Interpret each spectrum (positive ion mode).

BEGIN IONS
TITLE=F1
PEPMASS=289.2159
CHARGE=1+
215.1794 100 C16H23+ (loss of C3H6O2)
289.2159 95 C19H29O2+ (precursor)
257.1899 57 C18H25O+ (loss of CH4O)
133.1013 38
239.1790 32 C18H23+ (loss of CH6O2)
145.1012 31
173.1324 30 C13H17+
119.0857 29 C9H11+
121.1014 28
93.0704 28 C7H9+
131.0856 26
95.0861 26 C7H11+
105.0704 25 C8H9+
229.1949 25 C17H25+ (loss of C2H4O2)
81.0706 24 C6H9+
159.1169 24 C12H15+
91.0548 23 C7H7+
135.1168 21 C10H15+
147.1167 21 C11H15+
107.0858 20 C8H11+
103.0394 20
161.1327 18 C12H17+
END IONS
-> Composition C19H29O2+; not identified further. RT = 11.0 min

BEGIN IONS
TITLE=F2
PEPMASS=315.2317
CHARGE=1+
315.2315 100 C21H31O2+ (precursor)
131.0856 38
117.0702 28 C9H9+
145.1011 26
159.1167 25 C12H15+
93.0705 24 C7H9+
173.1325 23 C13H17+
283.2046 23
265.1943 22
95.0860 20 C7H11+
81.0705 19 C6H9+
121.1013 19
157.1013 17 C12H13+
107.0857 17 C8H11+
133.1013 17
119.0858 16 C9H11+
79.0548 16 C6H7+
199.1484 16 C15H19+
185.1325 16 C14H17+
143.0855 15 C11H11+
105.0701 15 C8H9+
147.1171 14 C11H15+
END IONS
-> Composition C21H31O2+; not identified further. RT = 11.1 min

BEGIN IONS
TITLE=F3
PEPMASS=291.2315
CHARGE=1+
291.2319 100 C19H31O2+ (precursor)
121.1014 61
135.1169 49 C10H15+
93.0704 48 C7H9+
95.0860 48 C7H11+
81.0706 41 C6H9+
107.0859 39 C8H11+
149.1326 38 C11H17+
163.1483 36 C12H19+
109.1015 34 C8H13+
133.1014 33
119.0858 28 C9H11+
79.0550 25 C6H7+
175.1480 25 C13H19+
105.0702 24 C8H9+
259.2071 22
147.1166 22 C11H15+
241.1949 21 C18H25+ (loss of CH6O2)
91.0547 18 C7H7+
123.1170 18 C9H15+
217.1947 18 C16H25+ (loss of C3H6O2)
161.1324 17 C12H17+
END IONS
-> Composition C19H31O2+; not identified further. RT = 11.2 min

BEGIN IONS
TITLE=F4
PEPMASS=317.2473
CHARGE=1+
317.2474 100 C21H33O2+ (precursor)
133.1013 32
81.0705 31 C6H9+
121.1015 29
285.2214 27 C20H29O+ (loss of CH4O)
95.0860 27 C7H11+
119.0858 26 C9H11+
161.1324 24 C12H17+
135.1169 23 C10H15+
267.2107 22 C20H27+ (loss of CH6O2)
147.1170 22 C11H15+
93.0704 20 C7H9+
109.1016 20 C8H13+
91.0548 20 C7H7+
105.0704 19 C8H9+
175.1480 19 C13H19+
107.0859 18 C8H11+
145.1012 15
131.0858 15
159.1169 14 C12H15+
79.0548 14 C6H7+
201.1638 13 C15H21+
END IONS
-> Composition C21H33O2+; not identified further. RT = 11.2 min

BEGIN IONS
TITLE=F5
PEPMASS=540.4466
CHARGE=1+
89.0603 100
133.0860 57
85.1018 15 C6H13+
177.1122 15
523.4236 10
327.2018 8 C14H31O8+
97.1016 7 C7H13+
109.1017 7 C8H13+
83.0861 7 C6H11+
93.0705 7 C7H9+
95.0861 7 C7H11+
107.0861 7 C8H11+
81.0705 6 C6H9+
76.0400 6
87.0446 6 C4H7O2+
121.1018 6
119.0857 5 C9H11+
298.2372 5
117.0918 5 C6H13O2+
109.0653 5 C7H9O+
285.2794 4 C18H37O2+
111.1170 4 C8H15+
END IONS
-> C28H62NO8+; most likely C28H58O8 as [M+NH4]+. No structure assigned. Class: Organooxygen compounds. RT = 11.2 min.
Chance of each structure for C28H58O8 [M+NH4]+: 0.52 CCCCCCCCCCCCCCOCCOCCOCCOCCOCCOCCOCCO; 0.48 none of these

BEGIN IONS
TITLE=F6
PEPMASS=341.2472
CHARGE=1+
341.2473 100 C23H33O2+ (precursor)
119.0859 42 C9H11+
95.0862 36 C7H11+
91.0548 34 C7H7+
171.1165 34 C13H15+
157.1013 33 C12H13+
117.0703 30 C9H9+
131.0859 29
267.2112 27 C20H27+ (loss of C3H6O2)
81.0706 27 C6H9+
133.1016 26
143.0859 26 C11H11+
93.0706 25 C7H9+
129.0703 25 C10H9+
107.0862 24 C8H11+
159.1171 24 C12H15+
147.1171 23 C11H15+
291.2115 23 C22H27+ (loss of CH6O2)
145.1014 22
183.1174 22 C14H15+
199.1484 21 C15H19+
79.0550 21 C6H7+
END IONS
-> Composition C23H33O2+; not identified further. RT = 11.3 min

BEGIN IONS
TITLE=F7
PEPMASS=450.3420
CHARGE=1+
145.0496 100 C6H9O4+
341.2684 72 C20H37O4+
95.0860 71 C7H11+
239.2368 70 C16H31O+
401.2898 65 C22H41O6+ (loss of CH7NO)
109.1015 46 C8H13+
103.0394 42 C4H7O3+
81.0705 42 C6H9+
83.0861 36 C6H11+
85.1018 33 C6H13+
163.0601 31 C6H11O5+
313.2737 31 C19H37O3+
123.1171 25 C9H15+
97.1016 24 C7H13+
327.2895 17 C20H39O3+
415.3034 15
75.0448 12 C3H7O2+
137.1326 10 C10H17+
89.0238 8 C3H5O3+
221.2263 7 C16H29+
111.1170 7 C8H15+
125.1326 6 C9H17+
END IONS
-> C23H48NO7+; most likely C23H44O7 as [M+NH4]+. No structure assigned. RT = 11.3 min

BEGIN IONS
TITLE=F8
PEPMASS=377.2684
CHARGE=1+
289.2162 100 C19H29O2+ (loss of C4H8O2)
345.2423 80 C22H33O3+ (loss of CH4O)
163.0754 62 C10H11O2+
261.1849 58 C17H25O2+
259.1903 37 C14H27O4+
149.0960 32
175.1118 31 C12H15O+
163.1480 26 C12H19+
191.1069 25 C12H15O2+
81.0706 23 C6H9+
377.2709 23 C23H37O4+ (precursor)
95.0860 22 C7H11+
135.1171 20 C10H15+
107.0858 20 C8H11+
181.1584 19 C12H21O+
173.1326 16 C13H17+
121.1014 16
317.2478 15 C21H33O2+ (loss of C2H4O2)
93.0705 13 C7H9+
231.1583 12 C12H23O4+
83.0862 11 C6H11+
85.0653 9 C5H9O+
END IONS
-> C23H37O4+; most likely C23H36O4 as [M+H]+. No structure assigned. RT = 11.4 min

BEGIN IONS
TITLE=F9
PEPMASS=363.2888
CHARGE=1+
331.2632 100 C22H35O2+ (loss of CH4O)
149.0235 42
303.2684 20 C21H35O+ (loss of C2H4O2)
121.1015 8
109.1013 7 C8H13+
147.1168 7 C11H15+
81.0706 7 C6H9+
119.0861 7 C9H11+
133.1012 7
163.1117 7 C11H15O+
135.1168 7 C10H15+
95.0860 6 C7H11+
241.1215 6
107.0859 6 C8H11+
363.2922 5 C23H39O3+ (precursor)
161.1327 5 C12H17+
145.1014 4
149.0962 4
151.1119 4
97.1017 3
83.0860 3
133.0649 3
END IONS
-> Composition C23H39O3+; not identified further. RT = 11.4 min

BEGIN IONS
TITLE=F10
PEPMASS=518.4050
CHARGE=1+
518.4052 100 C28H56NO7+ (precursor)
104.1074 73 C5H14NO+
132.1021 15 C6H14NO2+
86.0970 2
END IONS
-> Composition C28H56NO7+; not identified further. RT = 11.5 min

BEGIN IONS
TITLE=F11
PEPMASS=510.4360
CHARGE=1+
89.0602 100
133.0859 58
283.1745 23 C12H27O7+
493.4109 21 C27H57O7+ (loss of NH3)
85.1016 18 C6H13+
177.1123 18
83.0863 12 C6H11+
157.0858 11 C8H13O3+
95.0860 11 C7H11+
97.1017 9 C7H13+
107.0859 6 C8H11+
121.1014 6
81.0706 6 C6H9+
173.1333 6 C13H17+
147.1167 6 C11H15+
109.1014 6 C8H13+
195.1226 5 C8H19O5+
87.0446 5 C4H7O2+
299.2954 5
149.0965 5
107.0707 5 C4H11O3+
85.0652 5 C5H9O+
END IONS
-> C27H60NO7+; most likely C27H56O7 as [M+NH4]+. No structure assigned. RT = 11.5 min.
Chance of each structure for C27H56O7 [M+NH4]+: 0.50 CCCCCCCCCCCCCCCOCCOCCOCCOCCOCCOCCO; 0.50 none of these

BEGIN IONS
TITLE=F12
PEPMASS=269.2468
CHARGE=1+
219.2107 100 C16H27+ (loss of CH6O2)
135.1169 72 C10H15+
237.2212 58 C16H29O+ (loss of CH4O)
121.1014 55
149.1328 54
81.0706 52 C6H9+
83.0862 52 C6H11+
95.0860 51 C7H11+
107.0859 40 C8H11+
97.1017 39 C7H13+
109.1016 33 C8H13+
163.1482 31
123.1171 28 C9H15+
93.0703 27 C7H9+
97.0654 24 C6H9O+
137.1326 17 C10H17+
125.0964 16 C8H13O+
139.1118 16 C9H15O+
111.0806 16 C7H11O+
177.1637 15
111.1173 14 C8H15+
79.0549 14 C6H7+
END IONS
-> Composition C17H33O2+; not identified further. RT = 11.6 min.
Chance of each structure for C17H34O3 [M+H-H2O]+: 0.07 methyl 7-hydroxyhexadecanoate, CCCCCCCCCC(O)CCCCCC(=O)OC; 0.07 methyl 10-hydroxyhexadecanoate, CCCCCCC(O)CCCCCCCCC(=O)OC; 0.06 methyl 8-hydroxyhexadecanoate, CCCCCCCCC(O)CCCCCCC(=O)OC; 0.05 methyl 6-hydroxyhexadecanoate, CCCCCCCCCCC(O)CCCCC(=O)OC; 0.03 methyl 9-hydroxyhexadecanoate, CCCCCCCC(O)CCCCCCCC(=O)OC; 0.72 none of these

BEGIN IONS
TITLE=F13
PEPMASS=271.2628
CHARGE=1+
271.2631 100 C17H35O2+ (precursor)
103.0758 25 C5H11O2+
117.0914 15 C6H13O2+
83.0861 9 C6H11+
98.0968 9
97.1016 8 C7H13+
85.1017 8 C6H13+
95.0859 7 C7H11+
97.0651 7 C6H9O+
81.0705 7 C6H9+
172.1333 7
109.1015 6 C8H13+
107.0858 6 C8H11+
135.1167 5 C10H15+
121.1015 5
149.1324 4 C11H17+
89.0603 4
125.0961 4 C8H13O+
112.1122 3
79.0550 3 C6H7+
131.1064 3 C7H15O2+
93.0705 3 C7H9+
END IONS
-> C17H35O2+; most likely C17H34O2 as [M+H]+. No structure assigned. RT = 12.0 min

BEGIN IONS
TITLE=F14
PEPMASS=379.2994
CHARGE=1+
379.2994 100 C27H39O+ (precursor)
109.1015 70 C8H13+
81.0705 20 C6H9+
95.0859 4 C7H11+
107.0495 3 C7H7O+
133.1014 3
107.0861 3
105.0703 2
321.2223 2
END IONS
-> Composition C27H39O+; not identified further. RT = 12.1 min

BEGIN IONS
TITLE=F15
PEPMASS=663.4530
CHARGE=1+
495.2666 100 C30H40O4P+
551.3283 68 C34H48O4P+
439.2032 56 C26H32O4P+
383.1406 45 C22H24O4P+
607.3917 44 C38H56O4P+ (loss of C4H8)
663.4557 32 C42H64O4P+ (precursor)
327.0777 28
109.1012 3
END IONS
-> C42H63O4P, seen as [M+H]+. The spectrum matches Tris(2,4-di-tert-butylphenyl)phosphate, CC(C)(C)c1ccc(OP(=O)(Oc2ccc(C(C)(C)C)cc2C(C)(C)C)Oc2ccc(C(C)(C)C)cc2C(C)(C)C)c(C(C)(C)C)c1 (MSI level 2). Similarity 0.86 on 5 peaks. RT = 12.2 min

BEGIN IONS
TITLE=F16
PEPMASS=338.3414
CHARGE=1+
338.3415 100 C22H44NO+ (precursor)
83.0861 54 C6H11+
97.1017 47 C7H13+
321.3154 45 C22H41O+ (loss of NH3)
303.3040 36 C22H39+ (loss of H2O + NH3)
95.0860 31 C7H11+
81.0704 29 C6H9+
135.1172 26 C10H15+
109.1015 24 C8H13+
121.1014 24
111.1170 24 C8H15+
149.1328 22 C11H17+
111.0808 17 C7H11O+
114.0917 16 C6H12NO+
107.0861 16 C8H11+
100.0761 16 C5H10NO+
163.1482 14 C12H19+
123.1173 13 C9H15+
97.0652 12 C6H9O+
85.1017 11 C6H13+
128.1072 10 C7H14NO+
93.0703 9 C7H9+
END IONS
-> C22H44NO+; most likely C22H43NO as [M+H]+. No structure assigned. RT = 12.3 min

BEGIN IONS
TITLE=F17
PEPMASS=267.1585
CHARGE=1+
267.1596 100 C15H23O4+ (precursor)
249.1484 84 C15H21O3+ (loss of H2O)
189.1272 45 C13H17O+ (loss of C2H6O3)
231.1380 44 C15H19O2+ (loss of 2 H2O)
133.1012 44
119.0859 40 C9H11+
147.1168 36 C11H15+
203.1429 36 C14H19O+ (loss of CH2O2 + H2O)
121.1015 35
161.0958 35 C11H13O+
235.1326 31
165.0909 30 C10H13O2+
149.0963 30
80.9485 29
105.0704 29 C8H9+
207.1371 28
107.0857 28 C8H11+
81.0705 28 C6H9+
171.1166 28 C13H15+ (loss of C2H8O4)
109.1016 27 C8H13+
151.0756 27 C9H11O2+
123.0806 27
END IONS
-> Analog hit: parthenolide | C=C1C(=O)OC2C1CCC(C)=CCCC1(C)OC21 | [M+H]+ | delta +18.0106 | +H2O. 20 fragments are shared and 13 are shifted. Ion formula C15H23O4+. The scaffold is a hypothesis. RT = 13.8 min

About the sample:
Source given for the study: environmental samples
Mass spectrometer: Q Exactive
Sample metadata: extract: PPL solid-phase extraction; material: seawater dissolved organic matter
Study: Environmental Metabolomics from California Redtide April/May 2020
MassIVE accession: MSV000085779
